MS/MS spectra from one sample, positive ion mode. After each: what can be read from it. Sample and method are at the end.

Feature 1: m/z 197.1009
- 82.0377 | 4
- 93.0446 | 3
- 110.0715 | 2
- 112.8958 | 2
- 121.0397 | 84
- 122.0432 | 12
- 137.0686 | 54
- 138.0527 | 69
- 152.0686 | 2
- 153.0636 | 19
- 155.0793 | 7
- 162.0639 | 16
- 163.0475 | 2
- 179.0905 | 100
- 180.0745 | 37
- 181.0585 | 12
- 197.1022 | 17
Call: C6H14N4NaO2+; most likely C6H14N4O2 as [M+Na]+. No structure assigned. Retention 0.3 min.
Peak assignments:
- 137.0686 = C5H10N2NaO+
- 138.0527 = C5H9NNaO2+
- 153.0636 = C5H10N2NaO2+
- 155.0793 = C5H12N2NaO2+
- 179.0905 = C6H12N4NaO+
- 180.0745 = C6H11N3NaO2+
- 197.1022 = precursor
Structure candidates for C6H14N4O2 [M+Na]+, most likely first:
- Arginine, NC(N)=NCCCC(N)C(=O)O (31%)
- other (69%)

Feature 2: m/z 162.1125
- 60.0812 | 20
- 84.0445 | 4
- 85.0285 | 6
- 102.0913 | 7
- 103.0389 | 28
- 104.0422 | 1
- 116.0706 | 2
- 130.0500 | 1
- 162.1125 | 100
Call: The ion is C7H16NO3+. Retention 0.3 min.
Peak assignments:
- 60.0812 = C3H10N+
- 84.0445 = C4H6NO+
- 85.0285 = C4H5O2+
- 102.0913 = C5H12NO+
- 103.0389 = C4H7O3+
- 116.0706 = C5H10NO2+
- 162.1125 = precursor

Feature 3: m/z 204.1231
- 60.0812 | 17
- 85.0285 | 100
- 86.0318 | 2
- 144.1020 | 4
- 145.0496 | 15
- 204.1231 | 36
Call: [M]+ of Acetylcarnitine (C9H18NO4); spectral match. CC(=O)OC(CC(=O)O)C[N+](C)(C)C In shorthand, CAR 2:0. A positional isomer or stereoisomer could give the same spectrum. Belongs to Lipids and lipid-like molecules / Fatty Acyls. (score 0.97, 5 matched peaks). Retention 0.3 min.
Peak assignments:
- 60.0812 = C3H10N+ protonated trimethylamine
- 85.0285 = C4H5O2+ acylcarnitine marker
- 144.1020 = C7H14NO2+
- 145.0496 = C6H9O4+ (*CC(CC(=O)O)OC(C)=O)
- 204.1231 = precursor

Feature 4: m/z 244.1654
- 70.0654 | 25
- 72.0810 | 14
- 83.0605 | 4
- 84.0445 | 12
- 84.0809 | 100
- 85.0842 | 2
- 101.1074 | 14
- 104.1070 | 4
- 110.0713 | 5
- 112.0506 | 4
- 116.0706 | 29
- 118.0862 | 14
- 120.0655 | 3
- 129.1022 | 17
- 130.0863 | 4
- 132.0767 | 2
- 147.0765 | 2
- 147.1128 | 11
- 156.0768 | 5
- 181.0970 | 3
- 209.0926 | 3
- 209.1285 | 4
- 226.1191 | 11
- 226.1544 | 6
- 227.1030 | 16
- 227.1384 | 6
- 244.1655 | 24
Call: C11H21N3O3, [M+H]+: Lysylproline or an isomer (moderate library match). NCCCCC(N)C(=O)N1CCCC1C(=O)O. (Carboxylic acids and derivatives). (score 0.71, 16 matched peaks). Retention 0.3 min.
Peak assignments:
- 70.0654 = C4H8N+
- 72.0810 = C4H10N+
- 84.0445 = C4H6NO+
- 84.0809 = C5H10N+
- 101.1074 = C5H13N2+
- 112.0506 = C4H6N3O+
- 116.0706 = C5H10NO2+
- 129.1022 = C6H13N2O+
- 130.0863 = C6H12NO2+
- 147.1128 = C6H15N2O2+
- 209.1285 = C11H17N2O2+
- 226.1544 = C11H20N3O2+
- 227.1384 = C11H19N2O3+
- 244.1655 = precursor

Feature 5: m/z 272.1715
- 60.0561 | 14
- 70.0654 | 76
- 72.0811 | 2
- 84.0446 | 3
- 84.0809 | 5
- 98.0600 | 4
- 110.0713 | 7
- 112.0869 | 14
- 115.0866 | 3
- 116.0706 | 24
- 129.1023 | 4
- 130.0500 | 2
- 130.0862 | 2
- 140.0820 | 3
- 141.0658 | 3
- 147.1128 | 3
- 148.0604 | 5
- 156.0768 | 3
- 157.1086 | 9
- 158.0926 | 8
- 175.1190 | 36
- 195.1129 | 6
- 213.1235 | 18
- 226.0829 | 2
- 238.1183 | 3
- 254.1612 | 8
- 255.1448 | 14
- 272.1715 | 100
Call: Level 2: Prolylarginine | C11H21N5O3 | [M+H]+ | N=C(N)NCCCC(NC(=O)C1CCCN1)C(=O)O. Belongs to Organic acids and derivatives > Carboxylic acids and derivatives. Retention 0.3 min.
Peak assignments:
- 70.0654 = C4H8N+ pyrrolinium (proline/pyrrolidine immonium)
- 72.0811 = C4H10N+ (*C1CCCN1)
- 84.0446 = C4H6NO+
- 84.0809 = C5H10N+
- 98.0600 = C5H8NO+ (*C(=O)C1CCCN1)
- 110.0713 = C5H8N3+
- 112.0869 = C5H10N3+
- 115.0866 = C5H11N2O+ (*NC(=O)C1CCCN1)
- 116.0706 = C5H10NO2+
- 130.0500 = C5H8NO3+
- 130.0862 = C6H12NO2+
- 140.0820 = C6H10N3O+
- 141.0658 = C6H9N2O2+
- 156.0768 = C6H10N3O2+
- 157.1086 = C6H13N4O+
- 158.0926 = C6H12N3O2+ (*C(CCCNC(=N)N)C(=O)O)
- 175.1190 = C6H15N4O2+ (*NC(CCCNC(=N)N)C(=O)O)
- 195.1129 = C10H15N2O2+
- 213.1235 = C10H17N2O3+ (*CCCC(NC(=O)C1CCCN1)C(=O)O)
- 254.1612 = C11H20N5O2+
- 255.1448 = C11H19N4O3+
- 272.1715 = precursor

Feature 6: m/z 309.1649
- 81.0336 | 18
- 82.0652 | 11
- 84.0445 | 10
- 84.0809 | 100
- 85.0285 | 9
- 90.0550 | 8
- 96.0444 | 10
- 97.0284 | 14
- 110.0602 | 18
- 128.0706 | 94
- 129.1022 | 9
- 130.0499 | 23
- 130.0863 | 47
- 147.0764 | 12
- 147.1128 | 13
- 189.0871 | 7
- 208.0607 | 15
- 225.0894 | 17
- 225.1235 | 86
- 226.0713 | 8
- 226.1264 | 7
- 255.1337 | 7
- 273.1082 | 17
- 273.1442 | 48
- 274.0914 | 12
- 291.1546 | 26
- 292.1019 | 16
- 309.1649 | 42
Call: [M+H]+ of C12H24N2O7. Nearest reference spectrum fructosyl-lysine, NC(CCCCNCC(=O)C(O)C(O)C(O)CO)C(=O)O; the fit is partial, so an isomer is as likely. (Organic acids and derivatives / Carboxylic acids and derivatives). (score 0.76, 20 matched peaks). Retention 0.3 min.
Peak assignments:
- 81.0336 = C5H5O+
- 82.0652 = C5H8N+
- 84.0809 = C5H10N+
- 85.0285 = C4H5O2+
- 96.0444 = C5H6NO+
- 110.0602 = C6H8NO+
- 128.0706 = C6H10NO2+
- 130.0863 = C6H12NO2+
- 147.0764 = C5H11N2O3+
- 147.1128 = C6H15N2O2+
- 225.1235 = C11H17N2O3+
- 255.1337 = C12H19N2O4+
- 273.1442 = C12H21N2O5+
- 291.1546 = C12H23N2O6+
- 309.1649 = precursor

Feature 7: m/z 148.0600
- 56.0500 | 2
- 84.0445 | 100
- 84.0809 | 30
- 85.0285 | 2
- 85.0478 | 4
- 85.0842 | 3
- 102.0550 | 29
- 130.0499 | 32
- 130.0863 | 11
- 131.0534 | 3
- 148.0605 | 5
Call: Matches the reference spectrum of glutamic acid. Formula C5H9NO4, ion [M+H]+, structure NC(CCC(=O)O)C(=O)O. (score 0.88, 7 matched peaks). Retention 0.3 min.
Peak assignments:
- 56.0500 = C3H6N+
- 84.0445 = C4H6NO+
- 85.0285 = C4H5O2+
- 102.0550 = C4H8NO2+
- 130.0499 = C5H8NO3+
- 148.0605 = precursor

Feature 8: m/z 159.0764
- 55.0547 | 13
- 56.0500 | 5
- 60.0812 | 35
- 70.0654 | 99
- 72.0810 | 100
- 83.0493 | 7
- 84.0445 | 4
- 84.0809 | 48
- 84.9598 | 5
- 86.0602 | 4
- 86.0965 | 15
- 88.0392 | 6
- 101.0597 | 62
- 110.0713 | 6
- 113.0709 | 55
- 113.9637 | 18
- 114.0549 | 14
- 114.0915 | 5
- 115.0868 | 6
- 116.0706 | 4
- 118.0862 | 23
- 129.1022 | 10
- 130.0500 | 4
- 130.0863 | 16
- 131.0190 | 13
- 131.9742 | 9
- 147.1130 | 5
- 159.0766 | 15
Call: The ion is C6H11N2O3+. Retention 0.3 min.
Peak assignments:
- 55.0547 = C4H7+
- 56.0500 = C3H6N+
- 60.0812 = C3H10N+
- 70.0654 = C4H8N+
- 72.0810 = C4H10N+
- 83.0493 = C5H7O+
- 84.0809 = C5H10N+
- 86.0602 = C4H8NO+
- 88.0392 = C3H6NO2+
- 101.0597 = C5H9O2+
- 113.0709 = C5H9N2O+
- 114.0549 = C5H8NO2+
- 115.0868 = C5H11N2O+
- 116.0706 = C5H10NO2+
- 159.0766 = precursor

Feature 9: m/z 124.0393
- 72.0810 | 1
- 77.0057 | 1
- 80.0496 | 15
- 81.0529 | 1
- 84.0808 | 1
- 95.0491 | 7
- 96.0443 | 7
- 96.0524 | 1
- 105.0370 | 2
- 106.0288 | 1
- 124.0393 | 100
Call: C6H6NO2+; most likely C6H5NO2 as [M+H]+. No structure assigned. Retention 0.3 min.
Peak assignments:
- 80.0496 = C5H6N+
- 96.0443 = C5H6NO+
- 106.0288 = C6H4NO+
- 124.0393 = precursor
Structure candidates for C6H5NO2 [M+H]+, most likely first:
- nicotinic acid, O=C(O)c1cccnc1 (42%)
- Isonicotinic acid, O=C(O)c1ccncc1 (6%)
- 1,4-dihydrofuro[3,4-b]pyrrol-6-one, O=C1OCc2cc[nH]c21 (5%)
- other (47%)

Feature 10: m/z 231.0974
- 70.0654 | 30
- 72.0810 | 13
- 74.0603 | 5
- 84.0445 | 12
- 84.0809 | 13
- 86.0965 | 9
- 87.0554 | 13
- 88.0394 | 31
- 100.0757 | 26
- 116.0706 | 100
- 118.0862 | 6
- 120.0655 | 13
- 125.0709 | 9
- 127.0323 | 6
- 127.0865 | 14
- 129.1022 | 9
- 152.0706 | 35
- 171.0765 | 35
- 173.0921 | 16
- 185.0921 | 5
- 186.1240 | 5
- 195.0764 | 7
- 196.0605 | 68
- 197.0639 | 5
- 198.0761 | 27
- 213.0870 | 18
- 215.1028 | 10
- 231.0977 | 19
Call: The ion is C9H15N2O5+. Retention 0.3 min.
Peak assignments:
- 70.0654 = C4H8N+
- 72.0810 = C4H10N+
- 74.0603 = C3H8NO+
- 84.0445 = C4H6NO+
- 84.0809 = C5H10N+
- 86.0965 = C5H12N+
- 87.0554 = C3H7N2O+
- 88.0394 = C3H6NO2+
- 100.0757 = C5H10NO+
- 116.0706 = C5H10NO2+
- 118.0862 = C5H12NO2+
- 120.0655 = C4H10NO3+
- 125.0709 = C6H9N2O+
- 127.0865 = C6H11N2O+
- 129.1022 = C6H13N2O+
- 152.0706 = C8H10NO2+
- 171.0765 = C7H11N2O3+
- 173.0921 = C7H13N2O3+
- 185.0921 = C8H13N2O3+
- 195.0764 = C9H11N2O3+
- 196.0605 = C9H10NO4+
- 213.0870 = C9H13N2O4+
- 231.0977 = precursor

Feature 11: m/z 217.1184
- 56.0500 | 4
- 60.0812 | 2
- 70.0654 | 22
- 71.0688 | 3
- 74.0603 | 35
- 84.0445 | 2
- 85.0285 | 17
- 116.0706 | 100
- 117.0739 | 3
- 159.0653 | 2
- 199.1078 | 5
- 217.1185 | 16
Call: Level 2: H-thr-pro-oh | C9H16N2O4 | [M+H]+ | CC(O)C(N)C(=O)N1CCCC1C(=O)O. Compound class: Carboxylic acids and derivatives. Retention 0.4 min.
Peak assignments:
- 56.0500 = C3H6N+
- 70.0654 = C4H8N+ pyrrolinium (proline/pyrrolidine immonium)
- 74.0603 = C3H8NO+
- 84.0445 = C4H6NO+
- 116.0706 = C5H10NO2+ (*N1CCCC1C(=O)O)
- 199.1078 = C9H15N2O3+
- 217.1185 = precursor

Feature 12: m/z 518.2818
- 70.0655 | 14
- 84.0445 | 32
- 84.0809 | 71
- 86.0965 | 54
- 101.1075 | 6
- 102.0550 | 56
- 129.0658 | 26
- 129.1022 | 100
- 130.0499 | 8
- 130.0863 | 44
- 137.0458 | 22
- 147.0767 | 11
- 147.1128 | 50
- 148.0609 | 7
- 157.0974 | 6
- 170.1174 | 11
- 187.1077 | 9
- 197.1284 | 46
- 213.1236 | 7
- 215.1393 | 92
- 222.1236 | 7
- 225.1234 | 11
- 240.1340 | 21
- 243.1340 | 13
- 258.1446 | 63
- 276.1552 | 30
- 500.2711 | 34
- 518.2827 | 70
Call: C22H40N5O9+; most likely C22H39N5O9 as [M+H]+. No structure assigned. Class: Polypeptides. Retention 0.4 min.
Peak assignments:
- 70.0655 = C4H8N+
- 84.0445 = C4H6NO+
- 84.0809 = C5H10N+
- 86.0965 = C5H12N+
- 101.1075 = C5H13N2+
- 102.0550 = C4H8NO2+
- 129.0658 = C5H9N2O2+
- 129.1022 = C6H13N2O+
- 130.0499 = C5H8NO3+
- 130.0863 = C6H12NO2+
- 137.0458 = C5H5N4O+
- 147.0767 = C5H11N2O3+
- 147.1128 = C6H15N2O2+
- 157.0974 = C7H13N2O2+
- 170.1174 = C9H16NO2+
- 187.1077 = C8H15N2O3+
- 197.1284 = C10H17N2O2+
- 213.1236 = C10H17N2O3+
- 215.1393 = C10H19N2O3+
- 222.1236 = C11H16N3O2+
- 225.1234 = C11H17N2O3+
- 240.1340 = C11H18N3O3+
- 243.1340 = C11H19N2O4+
- 258.1446 = C11H20N3O4+
- 276.1552 = C11H22N3O5+
- 500.2711 = C22H38N5O8+
- 518.2827 = precursor

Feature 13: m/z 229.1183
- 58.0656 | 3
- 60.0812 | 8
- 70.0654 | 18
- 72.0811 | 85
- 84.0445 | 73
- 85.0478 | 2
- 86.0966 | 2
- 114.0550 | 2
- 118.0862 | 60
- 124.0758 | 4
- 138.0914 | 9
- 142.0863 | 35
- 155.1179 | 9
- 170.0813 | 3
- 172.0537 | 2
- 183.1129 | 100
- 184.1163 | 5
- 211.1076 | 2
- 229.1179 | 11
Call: The ion is C10H17N2O4+. Possibly formed in the source. Retention 0.4 min.
Peak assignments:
- 60.0812 = C3H10N+
- 70.0654 = C4H8N+
- 72.0811 = C4H10N+
- 84.0445 = C4H6NO+
- 118.0862 = C5H12NO2+
- 124.0758 = C7H10NO+
- 138.0914 = C8H12NO+
- 142.0863 = C7H12NO2+
- 155.1179 = C8H15N2O+
- 183.1129 = C9H15N2O2+
- 229.1179 = precursor

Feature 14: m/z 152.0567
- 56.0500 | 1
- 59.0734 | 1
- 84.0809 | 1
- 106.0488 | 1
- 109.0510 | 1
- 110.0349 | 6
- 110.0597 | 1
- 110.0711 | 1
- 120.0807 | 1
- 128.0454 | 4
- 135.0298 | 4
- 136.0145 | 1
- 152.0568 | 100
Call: The ion is C5H6N5O+. Class: Imidazopyrimidines. Retention 0.4 min.
Peak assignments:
- 56.0500 = C3H6N+
- 109.0510 = C4H5N4+
- 110.0349 = C4H4N3O+
- 110.0597 = C4H6N4+•
- 135.0298 = C5H3N4O+
- 152.0568 = precursor

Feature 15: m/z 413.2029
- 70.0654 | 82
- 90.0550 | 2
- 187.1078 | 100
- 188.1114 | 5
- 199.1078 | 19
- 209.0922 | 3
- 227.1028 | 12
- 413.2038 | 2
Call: C18H29N4O7+; most likely C18H28N4O7 as [M+H]+. No structure assigned. Class: Polypeptides. Retention 0.4 min.
Peak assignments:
- 70.0654 = C4H8N+
- 187.1078 = C8H15N2O3+
- 199.1078 = C9H15N2O3+
- 227.1028 = C10H15N2O4+
- 413.2038 = precursor
Structure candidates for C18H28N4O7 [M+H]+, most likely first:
- CC(NC(=O)C1CCCN1C(=O)C(CCC(=O)O)NC(=O)C1CCCN1)C(=O)O (in silico) (20%)
- other (80%)

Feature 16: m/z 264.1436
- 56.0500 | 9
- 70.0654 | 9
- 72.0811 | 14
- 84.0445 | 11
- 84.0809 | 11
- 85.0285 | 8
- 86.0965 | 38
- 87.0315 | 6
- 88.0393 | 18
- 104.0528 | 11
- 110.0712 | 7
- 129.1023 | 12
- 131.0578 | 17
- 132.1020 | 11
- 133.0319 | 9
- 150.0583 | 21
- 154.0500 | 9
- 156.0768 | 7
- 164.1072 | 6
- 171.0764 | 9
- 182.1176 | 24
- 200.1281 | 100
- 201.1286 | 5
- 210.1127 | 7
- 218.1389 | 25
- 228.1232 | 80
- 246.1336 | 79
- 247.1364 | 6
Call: C11H22NO6+; most likely C11H21NO6 as [M+H]+. No structure assigned. Class: Carboxylic acids and derivatives. Retention 0.4 min.
Peak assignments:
- 56.0500 = C3H6N+
- 70.0654 = C4H8N+
- 72.0811 = C4H10N+
- 84.0445 = C4H6NO+
- 84.0809 = C5H10N+
- 85.0285 = C4H5O2+
- 86.0965 = C5H12N+
- 88.0393 = C3H6NO2+
- 132.1020 = C6H14NO2+
- 164.1072 = C10H14NO+
- 182.1176 = C10H16NO2+
- 200.1281 = C10H18NO3+
- 210.1127 = C11H16NO3+
- 218.1389 = C10H20NO4+
- 228.1232 = C11H18NO4+
- 246.1336 = C11H20NO5+
Structure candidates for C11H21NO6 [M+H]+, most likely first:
- CC(C)CC(NCC(=O)C(O)C(O)CO)C(=O)O (42%)
- CC(C)CC(NCC1(O)OCC(O)C1O)C(=O)O (in silico) (6%)
- CCC(C)C(NCC(=O)C(O)C(O)CO)C(=O)O (4%)
- other (48%)

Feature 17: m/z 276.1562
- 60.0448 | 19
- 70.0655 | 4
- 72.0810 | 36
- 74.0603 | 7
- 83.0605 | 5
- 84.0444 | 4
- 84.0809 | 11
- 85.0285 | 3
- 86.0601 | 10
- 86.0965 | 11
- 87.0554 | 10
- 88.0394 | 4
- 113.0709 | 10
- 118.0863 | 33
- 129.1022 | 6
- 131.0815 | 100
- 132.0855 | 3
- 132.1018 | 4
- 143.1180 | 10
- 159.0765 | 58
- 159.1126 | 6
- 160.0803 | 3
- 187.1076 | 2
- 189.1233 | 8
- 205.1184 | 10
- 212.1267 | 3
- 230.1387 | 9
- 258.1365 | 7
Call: C11H22N3O5+; most likely C11H21N3O5 as [M+H]+. No structure assigned. Class: Carboxylic acids and derivatives. Retention 0.4 min.
Peak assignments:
- 60.0448 = C2H6NO+
- 72.0810 = C4H10N+
- 74.0603 = C3H8NO+
- 83.0605 = C4H7N2+
- 84.0809 = C5H10N+
- 86.0601 = C4H8NO+
- 86.0965 = C5H12N+
- 87.0554 = C3H7N2O+
- 113.0709 = C5H9N2O+
- 118.0863 = C5H12NO2+
- 129.1022 = C6H13N2O+
- 131.0815 = C5H11N2O2+
- 132.1018 = C6H14NO2+
- 143.1180 = C7H15N2O+
- 159.0765 = C6H11N2O3+
- 159.1126 = C7H15N2O2+
- 189.1233 = C8H17N2O3+
- 205.1184 = C8H17N2O4+
Structure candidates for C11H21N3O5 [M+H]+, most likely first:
- Ser-Ala-Val, CC(NC(=O)C(N)CO)C(=O)NC(C(=O)O)C(C)C (41%)
- Ala-Ser-Val, CC(N)C(=O)NC(CO)C(=O)NC(C(=O)O)C(C)C (3%)
- other (56%)

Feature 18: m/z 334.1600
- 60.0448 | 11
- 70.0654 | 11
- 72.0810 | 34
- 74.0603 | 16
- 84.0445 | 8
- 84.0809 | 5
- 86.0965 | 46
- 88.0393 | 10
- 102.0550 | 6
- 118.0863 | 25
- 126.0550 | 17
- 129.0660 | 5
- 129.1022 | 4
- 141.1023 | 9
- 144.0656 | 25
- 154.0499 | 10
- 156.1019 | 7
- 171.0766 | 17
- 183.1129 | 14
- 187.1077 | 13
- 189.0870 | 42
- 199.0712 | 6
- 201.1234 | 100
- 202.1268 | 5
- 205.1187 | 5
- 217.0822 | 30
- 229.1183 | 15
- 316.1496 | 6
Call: C13H24N3O7+; most likely C13H23N3O7 as [M+H]+. No structure assigned. Retention 0.4 min.
Peak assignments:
- 60.0448 = C2H6NO+
- 70.0654 = C4H8N+
- 72.0810 = C4H10N+
- 74.0603 = C3H8NO+
- 84.0445 = C4H6NO+
- 84.0809 = C5H10N+
- 86.0965 = C5H12N+
- 88.0393 = C3H6NO2+
- 102.0550 = C4H8NO2+
- 118.0863 = C5H12NO2+
- 126.0550 = C6H8NO2+
- 129.0660 = C5H9N2O2+
- 129.1022 = C6H13N2O+
- 141.1023 = C7H13N2O+
- 144.0656 = C6H10NO3+
- 154.0499 = C7H8NO3+
- 156.1019 = C8H14NO2+
- 171.0766 = C7H11N2O3+
- 183.1129 = C9H15N2O2+
- 187.1077 = C8H15N2O3+
- 189.0870 = C7H13N2O4+
- 199.0712 = C8H11N2O4+
- 201.1234 = C9H17N2O3+
- 205.1187 = C8H17N2O4+
- 217.0822 = C8H13N2O5+
- 229.1183 = C10H17N2O4+
- 316.1496 = C13H22N3O6+

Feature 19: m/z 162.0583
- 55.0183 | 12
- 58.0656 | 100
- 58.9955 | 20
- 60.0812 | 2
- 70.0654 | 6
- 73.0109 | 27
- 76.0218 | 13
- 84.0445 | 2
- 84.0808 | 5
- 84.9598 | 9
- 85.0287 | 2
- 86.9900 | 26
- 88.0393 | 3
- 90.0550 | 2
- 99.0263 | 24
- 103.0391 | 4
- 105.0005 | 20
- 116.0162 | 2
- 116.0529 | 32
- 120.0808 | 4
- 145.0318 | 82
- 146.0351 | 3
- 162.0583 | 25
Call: The ion is C6H12NO2S+. Class: Carboxylic acids and derivatives. Retention 0.4 min.
Peak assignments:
- 55.0183 = C3H3O+
- 58.0656 = C3H8N+
- 58.9955 = C2H3S+
- 70.0654 = C4H8N+
- 73.0109 = C3H5S+
- 76.0218 = C2H6NS+
- 84.0808 = C5H10N+
- 86.9900 = C3H3OS+
- 99.0263 = C5H7S+
- 105.0005 = C3H5O2S+
- 116.0529 = C5H10NS+
- 145.0318 = C6H9O2S+
- 162.0583 = precursor

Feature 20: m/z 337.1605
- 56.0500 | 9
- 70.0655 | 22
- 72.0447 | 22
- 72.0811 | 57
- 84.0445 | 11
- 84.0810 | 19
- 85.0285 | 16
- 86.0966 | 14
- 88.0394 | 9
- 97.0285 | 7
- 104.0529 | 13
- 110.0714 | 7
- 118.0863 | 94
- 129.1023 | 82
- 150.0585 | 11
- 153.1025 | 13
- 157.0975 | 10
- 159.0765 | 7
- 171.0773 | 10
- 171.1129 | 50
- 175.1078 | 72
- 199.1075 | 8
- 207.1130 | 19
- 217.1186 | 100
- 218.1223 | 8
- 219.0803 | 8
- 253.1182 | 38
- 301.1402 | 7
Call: C13H25N2O8+; most likely C13H24N2O8 as [M+H]+. No structure assigned. Class: Carboxylic acids and derivatives. Retention 0.4 min.
Peak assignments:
- 56.0500 = C3H6N+
- 70.0655 = C4H8N+
- 72.0447 = C3H6NO+
- 72.0811 = C4H10N+
- 84.0445 = C4H6NO+
- 84.0810 = C5H10N+
- 85.0285 = C4H5O2+
- 86.0966 = C5H12N+
- 88.0394 = C3H6NO2+
- 97.0285 = C5H5O2+
- 118.0863 = C5H12NO2+
- 129.1023 = C6H13N2O+
- 153.1025 = C8H13N2O+
- 157.0975 = C7H13N2O2+
- 159.0765 = C6H11N2O3+
- 171.0773 = C7H11N2O3+
- 171.1129 = C8H15N2O2+
- 175.1078 = C7H15N2O3+
- 199.1075 = C9H15N2O3+
- 207.1130 = C11H15N2O2+
- 217.1186 = C9H17N2O4+
- 253.1182 = C12H17N2O4+
- 301.1402 = C13H21N2O6+
Structure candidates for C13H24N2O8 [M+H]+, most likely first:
- CC(C)C(NC(=O)CNC1OC(CO)C(O)C(O)C1O)C(=O)O (in silico) (8%)
- CC(C)C(NC(=O)CNC(C=O)C(O)C(O)C(O)CO)C(=O)O (in silico) (3%)
- CC(C)C(NC(=O)CNC1C(O)OC(CO)C(O)C1O)C(=O)O (in silico) (3%)
- other (86%)

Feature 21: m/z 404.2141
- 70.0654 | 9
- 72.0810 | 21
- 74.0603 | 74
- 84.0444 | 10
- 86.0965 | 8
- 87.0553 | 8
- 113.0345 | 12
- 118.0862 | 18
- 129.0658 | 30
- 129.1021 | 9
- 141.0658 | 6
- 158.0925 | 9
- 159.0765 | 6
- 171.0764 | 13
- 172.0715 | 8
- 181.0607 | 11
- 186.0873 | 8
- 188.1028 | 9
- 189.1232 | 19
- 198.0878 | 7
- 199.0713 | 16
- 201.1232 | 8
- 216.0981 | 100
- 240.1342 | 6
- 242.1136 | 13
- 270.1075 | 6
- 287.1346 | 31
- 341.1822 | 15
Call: C16H30N5O7+; most likely C16H29N5O7 as [M+H]+. No structure assigned. Class: Carboxylic acids and derivatives. Retention 0.4 min.
Peak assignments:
- 70.0654 = C4H8N+
- 72.0810 = C4H10N+
- 74.0603 = C3H8NO+
- 84.0444 = C4H6NO+
- 86.0965 = C5H12N+
- 87.0553 = C3H7N2O+
- 113.0345 = C4H5N2O2+
- 118.0862 = C5H12NO2+
- 129.0658 = C5H9N2O2+
- 129.1021 = C6H13N2O+
- 141.0658 = C6H9N2O2+
- 158.0925 = C6H12N3O2+
- 159.0765 = C6H11N2O3+
- 171.0764 = C7H11N2O3+
- 172.0715 = C6H10N3O3+
- 181.0607 = C8H9N2O3+
- 186.0873 = C7H12N3O3+
- 188.1028 = C7H14N3O3+
- 189.1232 = C8H17N2O3+
- 198.0878 = C8H12N3O3+
- 199.0713 = C8H11N2O4+
- 201.1232 = C9H17N2O3+
- 216.0981 = C8H14N3O4+
- 240.1342 = C11H18N3O3+
- 242.1136 = C10H16N3O4+
- 287.1346 = C11H19N4O5+
- 341.1822 = C15H25N4O5+
Structure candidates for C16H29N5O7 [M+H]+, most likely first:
- CC(NC(=O)C(CC(N)=O)NC(=O)C(N)C(C)O)C(=O)NC(C(=O)O)C(C)C (in silico) (20%)
- other (80%)

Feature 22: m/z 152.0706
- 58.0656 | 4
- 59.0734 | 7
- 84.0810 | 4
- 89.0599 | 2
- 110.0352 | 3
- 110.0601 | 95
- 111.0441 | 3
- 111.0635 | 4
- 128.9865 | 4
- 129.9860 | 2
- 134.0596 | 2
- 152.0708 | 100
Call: The ion is C8H10NO2+. Retention 0.4 min.
Peak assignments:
- 110.0601 = C6H8NO+
- 152.0708 = precursor

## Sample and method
Sample origin: Homo sapiens
Mass spectrometer: Q Exactive
Preparation in this study: Stool (about 30 mg) extracted; C18 reversed-phase LC-MS/MS, positive mode, Q Exactive; 5 µL injection.
Study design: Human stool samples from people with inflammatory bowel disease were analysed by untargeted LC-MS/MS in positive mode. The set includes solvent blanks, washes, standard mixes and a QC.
Sample metadata: clinical group: inflammatory bowel disease; method: C18 reversed-phase, positive mode, Q Exactive; material: feces
Data set: SEED - Hyperbaric
